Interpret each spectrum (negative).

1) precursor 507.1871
strong (>30%): 59.0137 [C2H3O2-] 315.1233 [C18H19O5-] 345.1345 [C19H21O6-]
medium (5-30%): 149.0602 [C9H9O2-] 165.0557 [C9H9O3-] 255.1026 [C16H15O3-] 285.1120 285.1614 327.1239 [C19H19O5-] 507.1884 [C25H31O11- (precursor)]
What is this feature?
Ion C25H31O11-, likely [M-H]- of C25H32O11; structure open. Confidence 0.99. Energy setting: 27.5.

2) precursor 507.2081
strong (>30%): 59.0138 [C2H3O2-] 85.0294 [C4H5O2-] 113.0242 [C5H5O3-] 507.2093 [C22H35O13- (precursor)]
medium (5-30%): 71.0137 [C3H3O2-] 73.0292 [C3H5O2-] 75.0086 [C2H3O3-] 87.0088 [C3H3O3-] 99.0088 [C4H3O3-] 101.0242 [C4H5O3-]
Identity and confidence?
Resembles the [M+HCOO]- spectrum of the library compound (CC12CCC(C(OC3OC(COC4OCC(O)(CO)C4O)C(O)C(O)C3O)C1)C(C)(C)O2, m/z 509.2240); the precursor differs by -H2. 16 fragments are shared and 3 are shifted. So [M+HCOO]- of C21H34O11. The scaffold is a hypothesis. Energy setting: 27.5.

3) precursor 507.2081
strong (>30%): 59.0138 [C2H3O2-] 71.0138 [C3H3O2-] 101.0244 [C4H5O3-] 507.2086 [C22H35O13- (precursor)]
medium (5-30%): 89.0243 [C3H5O3-] 113.0242 [C5H5O3-] 131.0348 [C5H7O4-] 161.0453 [C6H9O5-] 221.0669 [C8H13O7-] 315.0896
Which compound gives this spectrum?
Composition C22H35O13-; not identified further. Confidence 0.91. Energy setting: 27.5.

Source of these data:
Species named by the depositors: Selaginella moellendorffii
Acquired on: Q Exactive
Title: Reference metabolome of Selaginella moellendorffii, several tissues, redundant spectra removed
